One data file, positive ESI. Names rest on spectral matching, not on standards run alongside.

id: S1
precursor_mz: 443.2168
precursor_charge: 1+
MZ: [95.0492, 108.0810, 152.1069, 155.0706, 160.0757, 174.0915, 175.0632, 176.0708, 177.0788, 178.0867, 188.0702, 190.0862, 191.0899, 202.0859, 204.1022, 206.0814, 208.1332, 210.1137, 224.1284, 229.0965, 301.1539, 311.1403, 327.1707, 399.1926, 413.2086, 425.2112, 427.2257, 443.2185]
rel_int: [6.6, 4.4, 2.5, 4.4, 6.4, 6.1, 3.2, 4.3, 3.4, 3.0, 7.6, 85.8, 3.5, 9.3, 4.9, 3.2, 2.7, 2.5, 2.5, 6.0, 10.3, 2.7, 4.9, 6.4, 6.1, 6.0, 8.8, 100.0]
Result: Composition C24H31N2O6+; not identified further. Observed at 15.1 min.
Fragment ions: m/z 443.2185 C24H31N2O6+ precursor; m/z 413.2086 C23H29N2O5+ (CH2O lost); m/z 399.1926 C22H27N2O5+ (C2H4O lost); m/z 327.1707 C19H23N2O3+; m/z 301.1539 C17H21N2O3+; m/z 229.0965 C13H13N2O2+; m/z 204.1022 C12H14NO2+; m/z 202.0859 C12H12NO2+; m/z 190.0862 C11H12NO2+; m/z 188.0702 C11H10NO2+; m/z 176.0708 C10H10NO2+; m/z 174.0915 C11H12NO+; m/z 160.0757 C10H10NO+; m/z 155.0706 C8H11O3+; m/z 108.0810 C7H10N+; m/z 95.0492 C6H7O+

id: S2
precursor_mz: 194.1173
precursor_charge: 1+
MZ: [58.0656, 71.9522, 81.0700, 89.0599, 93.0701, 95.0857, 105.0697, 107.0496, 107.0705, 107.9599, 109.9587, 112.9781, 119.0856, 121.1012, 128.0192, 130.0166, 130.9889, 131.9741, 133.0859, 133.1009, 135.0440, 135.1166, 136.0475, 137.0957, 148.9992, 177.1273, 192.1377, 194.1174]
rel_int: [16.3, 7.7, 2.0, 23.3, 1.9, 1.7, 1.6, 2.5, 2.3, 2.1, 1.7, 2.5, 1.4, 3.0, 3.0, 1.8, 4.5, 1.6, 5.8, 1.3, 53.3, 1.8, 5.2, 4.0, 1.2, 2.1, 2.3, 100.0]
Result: Composition C11H16NO2+; not identified further. Observed at 15.1 min.
Fragment ions: m/z 194.1174 C11H16NO2+ precursor; m/z 137.0957 C9H13O+ (C2H3NO lost); m/z 135.0440 C8H7O2+ (C3H9N lost); m/z 121.1012 C9H13+ (C2H3NO2 lost); m/z 107.0496 C7H7O+ (C4H9NO lost); m/z 58.0656 C3H8N+
Possible structures for C11H16NO2 [M]+ (probability): (4-carboxyphenyl)methyl-trimethylazanium, C[N+](C)(C)Cc1ccc(C(=O)O)cc1 (0.15); not listed (0.85)

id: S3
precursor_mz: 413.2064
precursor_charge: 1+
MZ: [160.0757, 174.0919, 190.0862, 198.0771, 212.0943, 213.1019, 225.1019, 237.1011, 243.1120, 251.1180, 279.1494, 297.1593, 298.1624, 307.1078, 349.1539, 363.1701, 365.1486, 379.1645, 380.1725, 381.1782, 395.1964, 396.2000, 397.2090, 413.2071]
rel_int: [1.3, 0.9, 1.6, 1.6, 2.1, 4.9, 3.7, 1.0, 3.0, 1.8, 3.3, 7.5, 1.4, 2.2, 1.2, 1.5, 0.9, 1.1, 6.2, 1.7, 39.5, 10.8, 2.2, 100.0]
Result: Ion C23H29N2O5+, likely [M+H]+ of C23H28N2O5; structure open. Observed at 15.1 min.
Fragment ions: m/z 413.2071 C23H29N2O5+ precursor; m/z 395.1964 C23H27N2O4+ (H2O lost); m/z 380.1725 C22H24N2O4+•; m/z 297.1593 C18H21N2O2+; m/z 279.1494 C18H19N2O+; m/z 251.1180 C16H15N2O+; m/z 243.1120 C14H15N2O2+; m/z 225.1019 C14H13N2O+; m/z 213.1019 C13H13N2O+; m/z 198.0771 C9H12NO4+; m/z 190.0862 C11H12NO2+

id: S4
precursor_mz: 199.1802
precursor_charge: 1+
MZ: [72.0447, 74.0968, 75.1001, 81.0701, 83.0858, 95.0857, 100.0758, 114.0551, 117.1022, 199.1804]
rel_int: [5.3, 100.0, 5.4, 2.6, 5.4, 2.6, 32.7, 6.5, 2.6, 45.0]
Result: Ion C11H23N2O+, likely [M+H]+ of C11H22N2O; structure open. Class: Organic carbonic acids and derivatives. Observed at 15.1 min.
Fragment ions: m/z 199.1804 C11H23N2O+ precursor; m/z 100.0758 C5H10NO+ (C6H13N lost); m/z 83.0858 C6H11+; m/z 74.0968 C4H12N+; m/z 72.0447 C3H6NO+
Possible structures for C11H22N2O [M+H]+ (probability): 3-cyclohexyl-1,1-diethylurea, CCN(CC)C(=O)NC1CCCCC1 (0.20); not listed (0.80)

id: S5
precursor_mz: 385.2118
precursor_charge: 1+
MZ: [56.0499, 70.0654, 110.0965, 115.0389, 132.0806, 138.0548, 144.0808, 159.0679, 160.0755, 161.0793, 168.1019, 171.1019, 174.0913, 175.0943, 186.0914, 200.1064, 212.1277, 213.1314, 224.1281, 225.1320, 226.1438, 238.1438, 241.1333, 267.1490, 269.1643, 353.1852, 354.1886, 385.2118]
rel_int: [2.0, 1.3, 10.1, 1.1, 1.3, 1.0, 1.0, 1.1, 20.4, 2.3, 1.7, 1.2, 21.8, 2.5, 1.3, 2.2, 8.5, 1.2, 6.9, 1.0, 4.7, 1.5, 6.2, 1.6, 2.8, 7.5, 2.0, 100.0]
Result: Composition C22H29N2O4+; not identified further. Observed at 15.1 min.
Fragment ions: m/z 385.2118 C22H29N2O4+ precursor; m/z 353.1852 C21H25N2O3+ (CH4O lost); m/z 269.1643 C17H21N2O+; m/z 267.1490 C17H19N2O+; m/z 241.1333 C15H17N2O+; m/z 238.1438 C13H20NO3+; m/z 226.1438 C12H20NO3+; m/z 224.1281 C12H18NO3+; m/z 212.1277 C11H18NO3+; m/z 200.1064 C13H14NO+; m/z 186.0914 C12H12NO+; m/z 174.0913 C11H12NO+; m/z 171.1019 C9H15O3+; m/z 168.1019 C9H14NO2+; m/z 160.0755 C10H10NO+; m/z 144.0808 C10H10N+; m/z 138.0548 C7H8NO2+; m/z 132.0806 C9H10N+; m/z 115.0389 C5H7O3+; m/z 110.0965 C7H12N+; m/z 70.0654 C4H8N+; m/z 56.0499 C3H6N+

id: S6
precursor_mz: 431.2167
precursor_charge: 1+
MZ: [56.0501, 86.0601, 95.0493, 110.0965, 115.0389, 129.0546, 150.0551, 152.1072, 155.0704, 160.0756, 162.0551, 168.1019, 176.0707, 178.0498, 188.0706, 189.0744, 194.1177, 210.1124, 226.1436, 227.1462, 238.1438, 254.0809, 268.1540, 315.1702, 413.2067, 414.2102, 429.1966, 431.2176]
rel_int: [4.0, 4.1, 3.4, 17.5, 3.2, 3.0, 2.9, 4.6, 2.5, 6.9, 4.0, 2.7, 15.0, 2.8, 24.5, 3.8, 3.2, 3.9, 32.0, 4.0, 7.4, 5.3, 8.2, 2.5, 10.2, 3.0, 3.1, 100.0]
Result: Ion C23H31N2O6+, likely [M+H]+ of C23H30N2O6; structure open. Observed at 15.1 min.
Fragment ions: m/z 431.2176 C23H31N2O6+ precursor; m/z 413.2067 C23H29N2O5+ (H2O lost); m/z 315.1702 C18H23N2O3+; m/z 268.1540 C14H22NO4+; m/z 254.0809 C15H12NO3+; m/z 238.1438 C13H20NO3+; m/z 226.1436 C12H20NO3+; m/z 210.1124 C11H16NO3+; m/z 194.1177 C11H16NO2+; m/z 188.0706 C11H10NO2+; m/z 178.0498 C9H8NO3+; m/z 176.0707 C10H10NO2+; m/z 168.1019 C9H14NO2+; m/z 162.0551 C9H8NO2+; m/z 160.0756 C10H10NO+; m/z 155.0704 C8H11O3+; m/z 152.1072 C9H14NO+; m/z 150.0551 C8H8NO2+; m/z 129.0546 C6H9O3+; m/z 115.0389 C5H7O3+; m/z 110.0965 C7H12N+; m/z 95.0493 C6H7O+; m/z 86.0601 C4H8NO+; m/z 56.0501 C3H6N+

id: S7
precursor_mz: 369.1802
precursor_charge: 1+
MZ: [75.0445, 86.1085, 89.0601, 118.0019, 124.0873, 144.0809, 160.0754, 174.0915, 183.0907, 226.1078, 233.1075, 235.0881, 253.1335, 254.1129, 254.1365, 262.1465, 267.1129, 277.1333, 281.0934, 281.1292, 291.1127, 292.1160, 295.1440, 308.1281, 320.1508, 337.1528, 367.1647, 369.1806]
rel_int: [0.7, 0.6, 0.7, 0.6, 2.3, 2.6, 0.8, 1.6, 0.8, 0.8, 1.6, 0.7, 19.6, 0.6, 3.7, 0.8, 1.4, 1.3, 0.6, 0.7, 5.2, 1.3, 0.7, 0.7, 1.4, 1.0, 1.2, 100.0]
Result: Ion C21H25N2O4+, likely [M+H]+ of C21H24N2O4; structure open. Observed at 15.2 min.
Fragment ions: m/z 369.1806 C21H25N2O4+ precursor; m/z 337.1528 C20H21N2O3+ (CH4O lost); m/z 291.1127 C18H15N2O2+ (C3H10O2 lost); m/z 277.1333 C18H17N2O+ (C3H8O3 lost); m/z 267.1129 C16H15N2O2+; m/z 253.1335 C16H17N2O+; m/z 233.1075 C16H13N2+; m/z 226.1078 C11H16NO4+; m/z 183.0907 C12H11N2+; m/z 174.0915 C11H12NO+; m/z 144.0809 C10H10N+

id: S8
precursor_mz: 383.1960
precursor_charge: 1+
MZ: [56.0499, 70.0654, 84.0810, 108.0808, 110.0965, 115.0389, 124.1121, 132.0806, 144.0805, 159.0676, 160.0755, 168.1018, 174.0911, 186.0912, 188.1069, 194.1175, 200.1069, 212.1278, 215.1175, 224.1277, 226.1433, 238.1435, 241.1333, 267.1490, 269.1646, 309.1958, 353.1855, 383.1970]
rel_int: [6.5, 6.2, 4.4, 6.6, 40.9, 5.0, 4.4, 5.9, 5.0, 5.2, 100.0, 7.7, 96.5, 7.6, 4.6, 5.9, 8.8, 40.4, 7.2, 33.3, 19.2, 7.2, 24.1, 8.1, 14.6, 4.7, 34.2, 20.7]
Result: Composition C22H27N2O4+; not identified further. Observed at 15.2 min.
Fragment ions: m/z 383.1970 C22H27N2O4+ precursor; m/z 353.1855 C21H25N2O3+ (CH2O lost); m/z 309.1958 C20H25N2O+ (C2H2O3 lost); m/z 269.1646 C17H21N2O+; m/z 267.1490 C17H19N2O+; m/z 241.1333 C15H17N2O+; m/z 238.1435 C13H20NO3+; m/z 226.1433 C12H20NO3+; m/z 224.1277 C12H18NO3+; m/z 215.1175 C13H15N2O+; m/z 212.1278 C11H18NO3+; m/z 200.1069 C13H14NO+; m/z 194.1175 C11H16NO2+; m/z 188.1069 C12H14NO+; m/z 186.0912 C12H12NO+; m/z 174.0911 C11H12NO+; m/z 168.1018 C9H14NO2+; m/z 160.0755 C10H10NO+; m/z 144.0805 C10H10N+; m/z 132.0806 C9H10N+; m/z 124.1121 C8H14N+; m/z 115.0389 C5H7O3+; m/z 110.0965 C7H12N+; m/z 108.0808 C7H10N+; m/z 84.0810 C5H10N+; m/z 70.0654 C4H8N+; m/z 56.0499 C3H6N+

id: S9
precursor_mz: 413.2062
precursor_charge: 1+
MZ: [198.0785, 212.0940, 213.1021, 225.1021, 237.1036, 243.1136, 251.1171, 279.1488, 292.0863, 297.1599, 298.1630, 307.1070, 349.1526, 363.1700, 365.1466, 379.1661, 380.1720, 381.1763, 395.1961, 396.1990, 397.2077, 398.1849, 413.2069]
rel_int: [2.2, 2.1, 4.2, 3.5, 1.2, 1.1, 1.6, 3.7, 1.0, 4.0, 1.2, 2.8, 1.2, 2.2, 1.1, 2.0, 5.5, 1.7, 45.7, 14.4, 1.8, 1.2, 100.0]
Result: Ion C23H29N2O5+, likely [M+H]+ of C23H28N2O5; structure open. Observed at 15.2 min.
Fragment ions: m/z 413.2069 C23H29N2O5+ precursor; m/z 395.1961 C23H27N2O4+ (H2O lost); m/z 380.1720 C22H24N2O4+•; m/z 379.1661 C22H23N2O4+ (CH6O lost); m/z 363.1700 C22H23N2O3+ (CH6O2 lost); m/z 297.1599 C18H21N2O2+; m/z 279.1488 C18H19N2O+; m/z 225.1021 C14H13N2O+; m/z 213.1021 C13H13N2O+

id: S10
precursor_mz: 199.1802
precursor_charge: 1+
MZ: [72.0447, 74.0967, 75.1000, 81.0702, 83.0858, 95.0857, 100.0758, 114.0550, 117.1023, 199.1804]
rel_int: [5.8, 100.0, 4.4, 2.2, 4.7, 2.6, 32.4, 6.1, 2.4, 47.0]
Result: Ion C11H23N2O+, likely [M+H]+ of C11H22N2O; structure open. Class: Organic carbonic acids and derivatives. Observed at 15.2 min.
Fragment ions: m/z 199.1804 C11H23N2O+ precursor; m/z 100.0758 C5H10NO+ (C6H13N lost); m/z 83.0858 C6H11+; m/z 74.0967 C4H12N+; m/z 72.0447 C3H6NO+
Possible structures for C11H22N2O [M+H]+ (probability): 3-cyclohexyl-1,1-diethylurea, CCN(CC)C(=O)NC1CCCCC1 (0.20); not listed (0.80)

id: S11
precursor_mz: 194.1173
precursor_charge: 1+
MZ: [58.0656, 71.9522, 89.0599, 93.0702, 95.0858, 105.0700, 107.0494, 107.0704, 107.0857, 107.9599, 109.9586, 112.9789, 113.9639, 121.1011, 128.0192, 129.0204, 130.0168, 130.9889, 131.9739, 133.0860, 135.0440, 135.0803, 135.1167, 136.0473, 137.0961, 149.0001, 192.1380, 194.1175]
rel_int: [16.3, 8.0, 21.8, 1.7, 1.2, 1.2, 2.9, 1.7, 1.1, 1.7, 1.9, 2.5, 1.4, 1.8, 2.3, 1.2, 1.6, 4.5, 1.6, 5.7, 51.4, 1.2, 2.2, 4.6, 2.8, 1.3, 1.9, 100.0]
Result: Composition C11H16NO2+; not identified further. Observed at 15.2 min.
Fragment ions: m/z 194.1175 C11H16NO2+ precursor; m/z 137.0961 C9H13O+ (C2H3NO lost); m/z 135.1167 C10H15+ (CHNO2 lost); m/z 135.0440 C8H7O2+ (C3H9N lost); m/z 107.0494 C7H7O+ (C4H9NO lost); m/z 58.0656 C3H8N+
Possible structures for C11H16NO2 [M]+ (probability): (4-carboxyphenyl)methyl-trimethylazanium, C[N+](C)(C)Cc1ccc(C(=O)O)cc1 (0.15); not listed (0.85)

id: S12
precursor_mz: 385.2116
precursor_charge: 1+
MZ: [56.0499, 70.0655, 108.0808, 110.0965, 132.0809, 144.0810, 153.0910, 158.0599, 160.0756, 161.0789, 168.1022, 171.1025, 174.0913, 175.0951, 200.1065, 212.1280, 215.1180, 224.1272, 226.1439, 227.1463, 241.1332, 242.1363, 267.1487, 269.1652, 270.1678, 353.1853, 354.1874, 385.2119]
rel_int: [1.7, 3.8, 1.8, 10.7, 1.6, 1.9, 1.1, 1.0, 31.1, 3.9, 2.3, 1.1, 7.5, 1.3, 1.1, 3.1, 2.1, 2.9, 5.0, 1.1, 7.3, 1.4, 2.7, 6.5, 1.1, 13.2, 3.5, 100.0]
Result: C22H28N2O4, [M+H]+: Isorhynchophylline or an isomer (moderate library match). CCC1CN2CCC3(C(=O)Nc4ccccc43)C2CC1C(=COC)C(=O)OC. (Organoheterocyclic compounds / Indolizidines). Observed at 15.2 min.
Fragment ions: m/z 385.2119 C22H29N2O4+ precursor; m/z 353.1853 C21H25N2O3+ (CH4O lost); m/z 269.1652 C17H21N2O+; m/z 267.1487 C17H19N2O+; m/z 241.1332 C15H17N2O+; m/z 226.1439 C12H20NO3+; m/z 215.1180 C13H15N2O+; m/z 171.1025 C9H15O3+; m/z 168.1022 C9H14NO2+; m/z 160.0756 C10H10NO+; m/z 158.0599 C10H8NO+; m/z 153.0910 C9H13O2+; m/z 144.0810 C10H10N+; m/z 132.0809 C9H10N+; m/z 110.0965 C7H12N+; m/z 108.0808 C7H10N+; m/z 70.0655 C4H8N+; m/z 56.0499 C3H6N+

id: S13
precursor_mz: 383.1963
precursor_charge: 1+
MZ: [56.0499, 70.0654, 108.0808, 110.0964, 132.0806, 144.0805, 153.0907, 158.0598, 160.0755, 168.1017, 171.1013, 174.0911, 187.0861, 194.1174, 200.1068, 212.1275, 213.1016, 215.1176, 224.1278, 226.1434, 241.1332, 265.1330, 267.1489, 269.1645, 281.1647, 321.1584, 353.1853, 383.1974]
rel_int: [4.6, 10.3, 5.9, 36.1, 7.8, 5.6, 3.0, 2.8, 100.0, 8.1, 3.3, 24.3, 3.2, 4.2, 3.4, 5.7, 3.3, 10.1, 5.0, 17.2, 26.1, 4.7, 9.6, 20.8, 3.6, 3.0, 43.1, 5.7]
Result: Ion C22H27N2O4+, likely [M+H]+ of C22H26N2O4; structure open. Observed at 15.2 min.
Fragment ions: m/z 383.1974 C22H27N2O4+ precursor; m/z 353.1853 C21H25N2O3+ (CH2O lost); m/z 269.1645 C17H21N2O+; m/z 267.1489 C17H19N2O+; m/z 265.1330 C17H17N2O+; m/z 241.1332 C15H17N2O+; m/z 226.1434 C12H20NO3+; m/z 224.1278 C12H18NO3+; m/z 215.1176 C13H15N2O+; m/z 212.1275 C11H18NO3+; m/z 194.1174 C11H16NO2+; m/z 174.0911 C11H12NO+; m/z 168.1017 C9H14NO2+; m/z 160.0755 C10H10NO+; m/z 144.0805 C10H10N+; m/z 132.0806 C9H10N+; m/z 110.0964 C7H12N+; m/z 108.0808 C7H10N+; m/z 70.0654 C4H8N+; m/z 56.0499 C3H6N+

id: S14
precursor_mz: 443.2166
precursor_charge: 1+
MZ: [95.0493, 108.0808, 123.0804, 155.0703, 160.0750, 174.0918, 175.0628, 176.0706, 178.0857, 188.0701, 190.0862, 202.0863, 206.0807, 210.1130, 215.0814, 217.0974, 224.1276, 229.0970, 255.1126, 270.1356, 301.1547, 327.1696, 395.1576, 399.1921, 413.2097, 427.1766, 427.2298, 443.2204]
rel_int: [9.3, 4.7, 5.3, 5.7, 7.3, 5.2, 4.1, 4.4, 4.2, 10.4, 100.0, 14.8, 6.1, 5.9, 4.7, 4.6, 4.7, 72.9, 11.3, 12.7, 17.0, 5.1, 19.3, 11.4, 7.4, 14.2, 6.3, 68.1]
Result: Composition C24H31N2O6+; not identified further. Observed at 15.2 min.
Fragment ions: m/z 443.2204 C24H31N2O6+ precursor; m/z 413.2097 C23H29N2O5+ (CH2O lost); m/z 399.1921 C22H27N2O5+ (C2H4O lost); m/z 327.1696 C19H23N2O3+; m/z 301.1547 C17H21N2O3+; m/z 270.1356 C16H18N2O2+•; m/z 255.1126 C15H15N2O2+; m/z 229.0970 C13H13N2O2+; m/z 224.1276 C12H18NO3+; m/z 217.0974 C12H13N2O2+; m/z 215.0814 C12H11N2O2+; m/z 210.1130 C11H16NO3+; m/z 206.0807 C11H12NO3+; m/z 202.0863 C12H12NO2+; m/z 190.0862 C11H12NO2+; m/z 188.0701 C11H10NO2+; m/z 178.0857 C10H12NO2+; m/z 176.0706 C10H10NO2+; m/z 174.0918 C11H12NO+; m/z 160.0750 C10H10NO+; m/z 155.0703 C8H11O3+; m/z 123.0804 C8H11O+; m/z 108.0808 C7H10N+; m/z 95.0493 C6H7O+

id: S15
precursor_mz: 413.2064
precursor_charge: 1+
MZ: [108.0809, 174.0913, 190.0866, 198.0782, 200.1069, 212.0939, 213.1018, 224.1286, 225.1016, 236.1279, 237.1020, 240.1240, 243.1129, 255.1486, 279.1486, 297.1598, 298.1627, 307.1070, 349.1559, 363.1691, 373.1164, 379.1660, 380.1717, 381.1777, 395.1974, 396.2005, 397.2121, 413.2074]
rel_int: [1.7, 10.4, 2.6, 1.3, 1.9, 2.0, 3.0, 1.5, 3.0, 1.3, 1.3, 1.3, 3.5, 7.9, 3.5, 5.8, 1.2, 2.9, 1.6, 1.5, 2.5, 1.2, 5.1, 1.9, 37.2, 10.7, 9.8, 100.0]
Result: Ion C23H29N2O5+, likely [M+H]+ of C23H28N2O5; structure open. Observed at 15.2 min.
Fragment ions: m/z 413.2074 C23H29N2O5+ precursor; m/z 395.1974 C23H27N2O4+ (H2O lost); m/z 380.1717 C22H24N2O4+•; m/z 349.1559 C21H21N2O3+ (C2H8O2 lost); m/z 297.1598 C18H21N2O2+; m/z 279.1486 C18H19N2O+; m/z 255.1486 C16H19N2O+; m/z 243.1129 C14H15N2O2+; m/z 225.1016 C14H13N2O+; m/z 213.1018 C13H13N2O+; m/z 200.1069 C13H14NO+; m/z 190.0866 C11H12NO2+; m/z 174.0913 C11H12NO+; m/z 108.0809 C7H10N+

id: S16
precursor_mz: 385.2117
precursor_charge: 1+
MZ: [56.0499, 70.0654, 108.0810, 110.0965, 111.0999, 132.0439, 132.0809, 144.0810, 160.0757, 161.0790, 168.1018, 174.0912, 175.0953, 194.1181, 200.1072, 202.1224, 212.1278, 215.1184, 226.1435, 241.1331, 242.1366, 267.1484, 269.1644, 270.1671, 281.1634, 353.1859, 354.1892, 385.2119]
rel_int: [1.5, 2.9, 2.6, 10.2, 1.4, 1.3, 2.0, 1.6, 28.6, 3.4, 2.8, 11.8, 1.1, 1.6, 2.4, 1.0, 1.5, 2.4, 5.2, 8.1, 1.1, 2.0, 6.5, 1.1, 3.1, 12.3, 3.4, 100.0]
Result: C22H28N2O4, [M+H]+: Isorhynchophylline or an isomer (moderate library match). CCC1CN2CCC3(C(=O)Nc4ccccc43)C2CC1C(=COC)C(=O)OC. Class: Indolizidines. Observed at 15.3 min.
Fragment ions: m/z 385.2119 C22H29N2O4+ precursor; m/z 353.1859 C21H25N2O3+ (CH4O lost); m/z 269.1644 C17H21N2O+; m/z 267.1484 C17H19N2O+; m/z 241.1331 C15H17N2O+; m/z 226.1435 C12H20NO3+; m/z 215.1184 C13H15N2O+; m/z 160.0757 C10H10NO+; m/z 144.0810 C10H10N+; m/z 132.0809 C9H10N+; m/z 132.0439 C8H6NO+; m/z 110.0965 C7H12N+; m/z 108.0810 C7H10N+

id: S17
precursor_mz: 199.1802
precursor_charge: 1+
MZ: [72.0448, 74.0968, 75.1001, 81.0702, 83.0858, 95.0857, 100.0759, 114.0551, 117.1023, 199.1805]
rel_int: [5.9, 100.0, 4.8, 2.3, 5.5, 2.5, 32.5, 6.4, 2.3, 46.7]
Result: Ion C11H23N2O+, likely [M+H]+ of C11H22N2O; structure open. Class: Organic carbonic acids and derivatives. Observed at 15.3 min.
Fragment ions: m/z 199.1805 C11H23N2O+ precursor; m/z 100.0759 C5H10NO+ (C6H13N lost); m/z 83.0858 C6H11+; m/z 74.0968 C4H12N+; m/z 72.0448 C3H6NO+
Possible structures for C11H22N2O [M+H]+ (probability): 3-cyclohexyl-1,1-diethylurea, CCN(CC)C(=O)NC1CCCCC1 (0.20); not listed (0.80)

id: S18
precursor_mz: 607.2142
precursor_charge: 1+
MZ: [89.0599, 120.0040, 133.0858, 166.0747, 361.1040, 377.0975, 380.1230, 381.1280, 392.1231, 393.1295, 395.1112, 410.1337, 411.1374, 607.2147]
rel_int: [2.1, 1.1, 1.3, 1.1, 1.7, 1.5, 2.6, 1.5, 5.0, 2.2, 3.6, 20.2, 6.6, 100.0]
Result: Ion C31H36NaO11+, likely [M+Na]+ of C31H36O11; structure open. Class: 2-arylbenzofuran flavonoids. Observed at 15.3 min.
Fragment ions: m/z 607.2147 C31H36NaO11+ precursor; m/z 410.1337 C21H23NaO7+•; m/z 393.1295 C21H22NaO6+; m/z 392.1231 C21H21NaO6+•; m/z 380.1230 C20H21NaO6+•; m/z 377.0975 C20H18NaO6+; m/z 361.1040 C20H18NaO5+; m/z 133.0858 C6H13O3+; m/z 89.0599 C4H9O2+
Possible structures for C31H36O11 [M+Na]+ (probability): buddlenol B, COc1cc(C(O)C(CO)Oc2c(OC)cc(C3Oc4c(OC)cc(C=CCO)cc4C3CO)cc2OC)ccc1O (0.47); not listed (0.53)

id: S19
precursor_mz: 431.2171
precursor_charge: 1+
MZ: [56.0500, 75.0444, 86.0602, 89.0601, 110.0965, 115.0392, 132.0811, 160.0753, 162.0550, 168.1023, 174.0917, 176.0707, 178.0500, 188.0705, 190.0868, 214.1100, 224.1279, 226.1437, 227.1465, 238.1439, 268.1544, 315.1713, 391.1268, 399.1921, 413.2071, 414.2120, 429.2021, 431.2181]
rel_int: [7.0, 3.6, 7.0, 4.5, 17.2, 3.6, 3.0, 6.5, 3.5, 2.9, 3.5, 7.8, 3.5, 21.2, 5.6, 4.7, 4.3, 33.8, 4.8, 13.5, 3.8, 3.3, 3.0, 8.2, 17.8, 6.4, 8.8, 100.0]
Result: Ion C23H31N2O6+, likely [M+H]+ of C23H30N2O6; structure open. Observed at 15.3 min.
Fragment ions: m/z 431.2181 C23H31N2O6+ precursor; m/z 413.2071 C23H29N2O5+ (H2O lost); m/z 399.1921 C22H27N2O5+ (CH4O lost); m/z 315.1713 C18H23N2O3+; m/z 268.1544 C14H22NO4+; m/z 238.1439 C13H20NO3+; m/z 226.1437 C12H20NO3+; m/z 224.1279 C12H18NO3+; m/z 214.1100 C13H14N2O+•; m/z 190.0868 C11H12NO2+; m/z 188.0705 C11H10NO2+; m/z 178.0500 C9H8NO3+; m/z 176.0707 C10H10NO2+; m/z 174.0917 C11H12NO+; m/z 168.1023 C9H14NO2+; m/z 162.0550 C9H8NO2+; m/z 160.0753 C10H10NO+; m/z 132.0811 C9H10N+; m/z 115.0392 C5H7O3+; m/z 110.0965 C7H12N+; m/z 86.0602 C4H8NO+; m/z 75.0444 C3H7O2+; m/z 56.0500 C3H6N+

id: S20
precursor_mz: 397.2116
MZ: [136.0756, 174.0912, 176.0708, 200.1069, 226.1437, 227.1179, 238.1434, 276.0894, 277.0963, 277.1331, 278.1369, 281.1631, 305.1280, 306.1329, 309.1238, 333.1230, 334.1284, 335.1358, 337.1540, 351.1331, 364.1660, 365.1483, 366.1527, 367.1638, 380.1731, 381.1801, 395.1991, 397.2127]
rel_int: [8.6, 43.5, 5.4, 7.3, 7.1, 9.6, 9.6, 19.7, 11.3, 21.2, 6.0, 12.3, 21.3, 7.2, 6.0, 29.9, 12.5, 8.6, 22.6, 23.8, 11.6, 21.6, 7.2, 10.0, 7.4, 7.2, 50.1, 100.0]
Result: No annotation. Observed at 15.3 min.

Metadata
Source: Mitragyna speciosa
Mass spectrometer: Q Exactive Plus
Material: leaf
Strain: red vein
Method: positive mode, Q Exactive Plus
Project: Mitragyna speciosa alkaloid fraction from MeOH crude extract
Accession: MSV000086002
